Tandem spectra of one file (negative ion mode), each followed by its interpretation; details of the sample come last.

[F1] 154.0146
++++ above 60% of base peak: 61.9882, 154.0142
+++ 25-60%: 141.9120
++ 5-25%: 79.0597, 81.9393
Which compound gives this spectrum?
Composition C6H4NO4-; not identified further. (p = 0.98). RT 1.5 min. Collision energy 57.

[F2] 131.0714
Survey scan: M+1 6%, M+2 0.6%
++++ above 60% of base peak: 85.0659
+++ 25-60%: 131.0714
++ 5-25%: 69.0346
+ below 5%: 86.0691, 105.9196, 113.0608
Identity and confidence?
Composition C6H11O3-; not identified further. (p = 1.00). RT 1.7 min. Collision energy 57.
Assigned peaks: 69.0346 C4H5O- (loss of C2H6O2); 85.0659 C5H9O- (loss of CH2O2); 131.0714 C6H11O3- (precursor)

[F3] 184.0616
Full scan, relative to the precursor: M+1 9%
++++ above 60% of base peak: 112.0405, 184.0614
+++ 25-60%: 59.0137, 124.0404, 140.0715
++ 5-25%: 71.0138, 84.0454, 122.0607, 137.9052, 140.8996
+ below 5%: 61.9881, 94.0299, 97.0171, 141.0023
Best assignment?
Composition C8H10NO4-; not identified further. (p = 1.00). RT 1.7 min. Collision energy 57.
Assigned peaks: 59.0137 C2H3O2- (loss of C6H7NO2); 71.0138 C3H3O2- (loss of C5H7NO2); 84.0454 C4H6NO- (loss of C4H4O3); 94.0299 C5H4NO- (loss of C3H6O3); 112.0405 C5H6NO2- (loss of C3H4O2); 122.0607 C7H8NO- (loss of CH2O3); 124.0404 C6H6NO2- (loss of C2H4O2); 140.0715 C7H10NO2- (loss of CO2); 184.0614 C8H10NO4- (precursor)

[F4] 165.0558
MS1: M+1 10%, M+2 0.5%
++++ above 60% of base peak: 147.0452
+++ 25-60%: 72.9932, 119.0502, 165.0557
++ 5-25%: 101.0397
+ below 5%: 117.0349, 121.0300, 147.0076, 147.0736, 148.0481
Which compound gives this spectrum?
Neutral formula C9H10O3 ([M-H]-); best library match 3-phenyllactic acid, SMILES c1cccc(CC(O)C(=O)O)c1. A positional isomer or stereoisomer could give the same spectrum. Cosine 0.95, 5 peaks. RT 1.9 min. Collision energy 57.
Assigned peaks: 72.9932 C2HO3- (loss of C7H8); 101.0397 C8H5- (loss of CH2O2 + H2O); 117.0349 C8H5O- (loss of CH4O2); 119.0502 C8H7O- (loss of CH2O2); 147.0452 C9H7O2- (loss of H2O); 165.0557 C9H9O3- (precursor)

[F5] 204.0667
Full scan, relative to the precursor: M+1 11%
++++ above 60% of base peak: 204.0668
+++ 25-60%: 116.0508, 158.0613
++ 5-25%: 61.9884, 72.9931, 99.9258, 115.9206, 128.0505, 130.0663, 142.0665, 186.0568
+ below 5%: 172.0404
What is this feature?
Neutral formula C11H11NO3 ([M-H]-); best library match Indolelactic acid, SMILES O=C(O)C(O)Cc1c[nH]c2ccccc12. Regioisomers cannot be ruled out by MS2. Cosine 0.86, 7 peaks. RT 2.1 min. Collision energy 57.
Assigned peaks: 72.9931 C2HO3- (loss of C9H9N); 116.0508 C8H6N- (loss of C3H4O3); 128.0505 C9H6N- (loss of C2H4O3); 130.0663 C9H8N- (loss of C2H2O3); 142.0665 C10H8N- (loss of CH2O3); 158.0613 C10H8NO- (loss of CH2O2); 186.0568 C11H8NO2- (loss of H2O); 204.0668 C11H10NO3- (precursor)

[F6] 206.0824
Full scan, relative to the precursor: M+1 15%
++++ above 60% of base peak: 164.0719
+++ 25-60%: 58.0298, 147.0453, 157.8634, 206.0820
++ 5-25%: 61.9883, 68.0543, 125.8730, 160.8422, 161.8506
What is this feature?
Composition C11H12NO3-; not identified further. (p = 0.99). RT 2.4 min. Collision energy 57.
Assigned peaks: 58.0298 C2H4NO- (loss of C9H8O2); 147.0453 C9H7O2- (loss of C2H5NO); 164.0719 C9H10NO2- (loss of C2H2O); 206.0820 C11H12NO3- (precursor)

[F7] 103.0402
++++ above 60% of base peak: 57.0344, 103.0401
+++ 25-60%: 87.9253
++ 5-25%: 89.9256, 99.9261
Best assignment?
Composition C4H7O3-; not identified further. (p = 1.00). RT 2.5 min. Collision energy 57.
Assigned peaks: 57.0344 C3H5O- (loss of CH2O2); 103.0401 C4H7O3- (precursor)

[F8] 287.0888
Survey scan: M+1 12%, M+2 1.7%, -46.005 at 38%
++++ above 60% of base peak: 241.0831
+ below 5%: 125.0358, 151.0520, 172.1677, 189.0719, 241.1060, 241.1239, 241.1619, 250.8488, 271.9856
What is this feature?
Composition C11H15N2O7-; not identified further. Class: Pyrimidine nucleosides. (p = 1.00). RT 2.6 min. Collision energy 57.
Assigned peaks: 241.0831 C10H13N2O5- (loss of CH2O2)

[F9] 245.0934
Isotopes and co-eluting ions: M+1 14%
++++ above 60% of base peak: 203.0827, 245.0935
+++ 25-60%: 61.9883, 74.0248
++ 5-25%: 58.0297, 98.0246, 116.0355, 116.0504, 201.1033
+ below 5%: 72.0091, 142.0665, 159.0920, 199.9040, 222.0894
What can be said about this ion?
[M-H]- of N-Acetyltryptophan (C13H14N2O3); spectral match. c1cccc2[nH]cc(CC(NC(C)=O)C(=O)O)c12. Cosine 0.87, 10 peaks. RT 2.7 min. Collision energy 57.
Assigned peaks: 58.0297 C2H4NO- (loss of C11H9NO2); 72.0091 C2H2NO2- (loss of C11H11NO); 74.0248 C2H4NO2- glycinate; 98.0246 C4H4NO2- (loss of C9H9NO); 116.0355 C4H6NO3- (loss of C9H7N); 116.0504 C8H6N- (loss of C5H7NO3); 142.0665 C10H8N- (loss of C3H5NO3); 201.1033 C12H13N2O- (loss of CO2); 203.0827 C11H11N2O2- (loss of C2H2O); 245.0935 C13H13N2O3- (precursor)

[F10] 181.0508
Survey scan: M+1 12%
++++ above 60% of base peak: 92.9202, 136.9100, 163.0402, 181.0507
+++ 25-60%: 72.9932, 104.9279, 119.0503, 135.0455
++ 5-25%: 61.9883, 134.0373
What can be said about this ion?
Composition C9H9O4-; not identified further. (p = 1.00). RT 3.7 min. Collision energy 57.
Assigned peaks: 72.9932 C2HO3- (loss of C7H8O); 119.0503 C8H7O- (loss of CH2O3); 134.0373 C8H6O2-•; 135.0455 C8H7O2- (loss of CH2O2); 163.0402 C9H7O3- (loss of H2O); 181.0507 C9H9O4- (precursor)

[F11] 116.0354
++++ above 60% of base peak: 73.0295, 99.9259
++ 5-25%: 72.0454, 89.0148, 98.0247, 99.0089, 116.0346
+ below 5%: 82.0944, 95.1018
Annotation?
Composition C4H6NO3-; not identified further. (p = 1.00). RT 3.7 min. Collision energy 57.
Assigned peaks: 72.0454 C3H6NO- (loss of CO2); 73.0295 C3H5O2- (loss of HNCO); 98.0247 C4H4NO2- (loss of H2O); 99.0089 C4H3O3- (loss of NH3); 116.0346 C4H6NO3- (precursor)

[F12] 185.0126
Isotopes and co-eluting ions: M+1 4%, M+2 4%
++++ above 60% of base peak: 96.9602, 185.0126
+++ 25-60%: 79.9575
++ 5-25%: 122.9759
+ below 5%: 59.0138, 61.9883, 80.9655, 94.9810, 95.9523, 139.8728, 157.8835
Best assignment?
Likely formula C4H10O6S ([M-H]-, ion C4H9O6S-). Class: Organic sulfuric acids and derivatives. (p = 1.00). RT 4.0 min. Collision energy 57.
Possible structures for C4H10O6S [M-H]- (probability): 20% 2-(2-hydroxyethoxy)ethyl hydrogen sulfate, O=S(=O)(O)OCCOCCO (in silico); 80% not listed
Assigned peaks: 96.9602 HO4S- (loss of C4H8O2); 122.9759 C2H3O4S- (loss of C2H6O2); 185.0126 C4H9O6S- (precursor)

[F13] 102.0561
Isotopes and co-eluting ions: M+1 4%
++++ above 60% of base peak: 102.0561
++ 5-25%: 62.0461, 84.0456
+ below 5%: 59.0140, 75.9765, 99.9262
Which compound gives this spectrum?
Likely formula C4H9NO2 ([M-H]-, ion C4H8NO2-). (p = 0.91). RT 4.2 min. Collision energy 57.
Possible structures for C4H9NO2 [M-H]- (probability): 30% Dimethylglycine, CN(C)CC(=O)O; 70% not listed
Assigned peaks: 59.0140 C2H3O2- (loss of C2H5N); 84.0456 C4H6NO- (loss of H2O); 102.0561 C4H8NO2- (precursor)

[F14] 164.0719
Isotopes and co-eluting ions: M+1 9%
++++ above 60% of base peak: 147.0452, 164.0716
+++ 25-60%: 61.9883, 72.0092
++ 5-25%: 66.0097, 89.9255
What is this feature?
Composition C9H10NO2-; not identified further. (p = 0.98). RT 4.7 min. Collision energy 57.
Assigned peaks: 72.0092 C2H2NO2- (loss of C7H8); 147.0452 C9H7O2- (loss of NH3); 164.0716 C9H10NO2- (precursor)

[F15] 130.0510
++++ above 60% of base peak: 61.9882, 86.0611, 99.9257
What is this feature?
Composition C5H8NO3-; not identified further. (p = 1.00). RT 4.9 min. Collision energy 57.
Assigned peaks: 86.0611 C4H8NO- (loss of CO2)

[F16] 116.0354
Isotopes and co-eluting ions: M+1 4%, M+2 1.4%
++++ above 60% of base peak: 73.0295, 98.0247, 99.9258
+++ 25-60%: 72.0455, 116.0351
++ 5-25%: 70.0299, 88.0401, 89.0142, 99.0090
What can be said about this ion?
Composition C4H6NO3-; not identified further. (p = 1.00). RT 5.4 min. Collision energy 57.
Assigned peaks: 70.0299 C3H4NO- (loss of CH2O2); 72.0455 C3H6NO- (loss of CO2); 73.0295 C3H5O2- (loss of HNCO); 88.0401 C3H6NO2- (loss of CO); 98.0247 C4H4NO2- (loss of H2O); 99.0090 C4H3O3- (loss of NH3); 116.0351 C4H6NO3- (precursor)

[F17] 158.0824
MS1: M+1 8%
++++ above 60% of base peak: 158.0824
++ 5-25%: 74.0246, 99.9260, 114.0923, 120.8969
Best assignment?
Likely formula C7H13NO3 ([M-H]-, ion C7H12NO3-). (p = 0.98). RT 6.8 min. Collision energy 57.
Possible structures for C7H13NO3 [M-H]- (probability): 41% 2-methylbutyrylglycine, CCC(C)C(=O)NCC(=O)O; 10% Isovalerylglycine, CC(C)CC(=O)NCC(=O)O; 6% Gly-C5:0, CCCCC(=O)NCC(=O)O; 43% not listed
Assigned peaks: 74.0246 C2H4NO2- (loss of C5H8O); 114.0923 C6H12NO- (loss of CO2); 158.0824 C7H12NO3- (precursor)

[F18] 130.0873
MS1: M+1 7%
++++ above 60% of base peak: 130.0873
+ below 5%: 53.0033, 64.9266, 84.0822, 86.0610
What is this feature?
Composition C6H12NO2-; not identified further. (p = 0.99). RT 6.9 min. Collision energy 57.
Assigned peaks: 53.0033 C3HO- (loss of C3H11NO); 84.0822 C5H10N- (loss of CH2O2); 86.0610 C4H8NO- (loss of C2H4O); 130.0873 C6H12NO2- (precursor)

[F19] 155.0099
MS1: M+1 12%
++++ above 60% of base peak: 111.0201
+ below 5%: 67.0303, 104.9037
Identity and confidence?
Likely formula C5H4N2O4 ([M-H]-, ion C5H3N2O4-). (p = 0.98). RT 7.3 min. Collision energy 57.
Possible structures for C5H4N2O4 [M-H]- (probability): 41% Orotic acid, O=C(O)c1cc(O)nc(O)n1; 10% 1H-pyrazole-3,5-dicarboxylic acid, O=C(O)c1cc(C(=O)O)[nH]n1; 49% not listed
Assigned peaks: 111.0201 C4H3N2O2- (loss of CO2)

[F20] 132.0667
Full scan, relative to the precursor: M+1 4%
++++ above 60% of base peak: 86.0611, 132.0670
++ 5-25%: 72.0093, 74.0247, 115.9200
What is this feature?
Composition C5H10NO3-; not identified further. (p = 1.00). RT 7.8 min. Collision energy 57.
Assigned peaks: 72.0093 C2H2NO2- (loss of C3H8O); 74.0247 C2H4NO2- (loss of C3H6O); 86.0611 C4H8NO- (loss of CH2O2); 132.0670 C5H10NO3- (precursor)

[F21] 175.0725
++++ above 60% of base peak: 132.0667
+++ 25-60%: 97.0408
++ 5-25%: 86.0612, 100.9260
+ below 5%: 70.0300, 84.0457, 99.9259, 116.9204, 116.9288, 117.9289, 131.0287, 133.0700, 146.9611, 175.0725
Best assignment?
Likely formula C6H12N2O4 ([M-H]-, ion C6H11N2O4-). (p = 0.98). RT 7.8 min. Collision energy 57.
Possible structures for C6H12N2O4 [M-H]- (probability): 9% NC(=O)OCCCC(N)C(=O)O (in silico); 5% 5-(carbamoylamino)-2-hydroxypentanoic acid, NC(=O)NCCCC(O)C(=O)O (in silico); 86% not listed
Assigned peaks: 86.0612 C4H8NO- (loss of C2H3NO3); 97.0408 C4H5N2O- (loss of C2H6O3); 132.0667 C5H10NO3- (loss of HNCO); 175.0725 C6H11N2O4- (precursor)

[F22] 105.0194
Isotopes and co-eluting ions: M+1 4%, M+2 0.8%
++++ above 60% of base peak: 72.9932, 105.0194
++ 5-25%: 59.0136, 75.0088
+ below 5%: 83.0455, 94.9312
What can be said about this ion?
Composition C3H5O4-; not identified further. (p = 1.00). RT 8.2 min. Collision energy 57.
Assigned peaks: 59.0136 C2H3O2- (loss of CH2O2); 72.9932 C2HO3- (loss of CH4O); 75.0088 C2H3O3- (loss of CH2O); 105.0194 C3H5O4- (precursor)

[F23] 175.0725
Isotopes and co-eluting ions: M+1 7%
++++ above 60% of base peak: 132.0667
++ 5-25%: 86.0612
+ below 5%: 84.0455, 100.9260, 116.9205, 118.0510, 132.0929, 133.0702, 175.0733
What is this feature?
Likely formula C6H12N2O4 ([M-H]-, ion C6H11N2O4-). (p = 0.98). RT 8.2 min. Collision energy 57.
Possible structures for C6H12N2O4 [M-H]- (probability): 9% NC(=O)OCCCC(N)C(=O)O (in silico); 5% 5-(carbamoylamino)-2-hydroxypentanoic acid, NC(=O)NCCCC(O)C(=O)O (in silico); 86% not listed
Assigned peaks: 86.0612 C4H8NO- (loss of C2H3NO3); 132.0667 C5H10NO3- (loss of HNCO); 175.0733 C6H11N2O4- (precursor)

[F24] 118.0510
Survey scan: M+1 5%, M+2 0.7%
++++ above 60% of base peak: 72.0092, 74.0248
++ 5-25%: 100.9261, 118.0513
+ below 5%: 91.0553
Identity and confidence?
Best structure, with high confidence: threonine, CC(O)C(N)C(=O)O (C4H9NO3, [M-H]-). (p = 0.93). RT 8.3 min. Collision energy 57.
Possible structures for C4H9NO3 [M-H]- (probability): 93% threonine, CC(O)C(N)C(=O)O; 7% not listed
Assigned peaks: 72.0092 C2H2NO2- (loss of C2H6O); 74.0248 C2H4NO2- glycinate; 118.0513 C4H8NO3- (precursor)

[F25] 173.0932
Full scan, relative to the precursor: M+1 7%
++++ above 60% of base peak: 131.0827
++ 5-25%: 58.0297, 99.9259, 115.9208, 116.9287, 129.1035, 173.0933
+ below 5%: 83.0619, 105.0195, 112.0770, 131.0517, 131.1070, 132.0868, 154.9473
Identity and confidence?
[M-H]- of N-Alpha-Acetyl-Ornithine (C7H14N2O3); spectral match. CC(=O)NC(CCCN)C(=O)O. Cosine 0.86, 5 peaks. RT 8.3 min. Collision energy 57.
Assigned peaks: 58.0297 C2H4NO- (loss of C5H9NO2); 83.0619 C4H7N2- (loss of C3H6O3); 112.0770 C6H10NO- (loss of CH3NO2); 129.1035 C6H13N2O- (loss of CO2); 131.0827 C5H11N2O2- (loss of C2H2O); 173.0933 C7H13N2O3- (precursor)

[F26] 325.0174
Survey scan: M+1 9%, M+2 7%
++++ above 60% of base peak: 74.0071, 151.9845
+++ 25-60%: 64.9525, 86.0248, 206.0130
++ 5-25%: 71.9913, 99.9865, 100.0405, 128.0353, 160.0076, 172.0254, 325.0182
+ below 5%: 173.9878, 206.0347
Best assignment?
Likely formula C9H14N2O7S2 ([M-H]-, ion C9H13N2O7S2-). (p = 0.99). RT 8.4 min. Collision energy 57.
Possible structures for C9H14N2O7S2 [M-H]- (probability): 13% COC(=O)C(=O)NC(CSSCC(N)C(=O)O)C(=O)O (in silico); 3% COC(=O)C(CSSCC(N)C(=O)O)NC(=O)C(=O)O (in silico); 84% not listed
Assigned peaks: 64.9525 HS2-; 71.9913 C2H2NS-; 74.0071 C2H4NS-; 86.0248 C3H4NO2-; 99.9865 C3H2NOS-; 100.0405 C4H6NO2-; 128.0353 C5H6NO3- (loss of C4H7NO4S2); 160.0076 C5H6NO3S- (loss of C4H7NO4S); 173.9878 C5H4NO4S- (loss of C4H9NO3S); 206.0130 C6H8NO5S- (loss of C3H5NO2S); 325.0182 C9H13N2O7S2- (precursor)

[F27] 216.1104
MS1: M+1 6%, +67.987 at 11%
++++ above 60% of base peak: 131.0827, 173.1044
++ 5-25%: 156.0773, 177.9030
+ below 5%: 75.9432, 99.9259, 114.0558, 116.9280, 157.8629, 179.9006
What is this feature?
Likely formula C7H15N5O3 ([M-H]-, ion C7H14N5O3-). (p = 0.99). RT 8.5 min. Collision energy 57.
Assigned peaks: 131.0827 C5H11N2O2- (loss of C2H3N3O); 156.0773 C6H10N3O2- (loss of CH4N2O); 173.1044 C6H13N4O2- (loss of HNCO)

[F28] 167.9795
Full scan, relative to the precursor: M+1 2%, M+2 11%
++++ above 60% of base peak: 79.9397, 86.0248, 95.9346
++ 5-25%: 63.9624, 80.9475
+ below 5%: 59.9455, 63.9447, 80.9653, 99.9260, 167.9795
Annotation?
Tentative composition C3H6NO3S2-. (p = 0.78). RT 8.6 min. Collision energy 57.
Assigned peaks: 80.9475 HOS2- (loss of C3H5NO2); 80.9653 HO3S- (loss of C3H5NS); 86.0248 C3H4NO2- (loss of H2OS2); 167.9795 C3H6NO3S2- (precursor)

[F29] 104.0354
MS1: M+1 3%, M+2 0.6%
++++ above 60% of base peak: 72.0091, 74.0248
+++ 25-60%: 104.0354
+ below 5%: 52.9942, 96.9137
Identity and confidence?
Likely formula C3H7NO3 ([M-H]-, ion C3H6NO3-). (p = 0.96). RT 8.6 min. Collision energy 57.
Possible structures for C3H7NO3 [M-H]- (probability): 22% SERINE, NC(CO)C(=O)O; 5% 2,3-dihydroxypropanamide, NC(=O)C(O)CO; 73% not listed
Assigned peaks: 72.0091 C2H2NO2- (loss of CH4O); 74.0248 C2H4NO2- (loss of CH2O); 104.0354 C3H6NO3- (precursor)

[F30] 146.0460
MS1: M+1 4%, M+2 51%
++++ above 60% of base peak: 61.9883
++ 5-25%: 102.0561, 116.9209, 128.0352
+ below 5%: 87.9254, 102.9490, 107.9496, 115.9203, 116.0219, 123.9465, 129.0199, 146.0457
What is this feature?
Composition C5H8NO4-; not identified further. Class: Carboxylic acids and derivatives. (p = 1.00). RT 8.7 min. Collision energy 57.
Assigned peaks: 102.0561 C4H8NO2- (loss of CO2); 128.0352 C5H6NO3- (loss of H2O); 146.0457 C5H8NO4- (precursor)

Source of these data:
Species named by the depositors: Eggerthella lenta
Acquired on: Thermo Q Exactive HF hybrid Orbitrap
This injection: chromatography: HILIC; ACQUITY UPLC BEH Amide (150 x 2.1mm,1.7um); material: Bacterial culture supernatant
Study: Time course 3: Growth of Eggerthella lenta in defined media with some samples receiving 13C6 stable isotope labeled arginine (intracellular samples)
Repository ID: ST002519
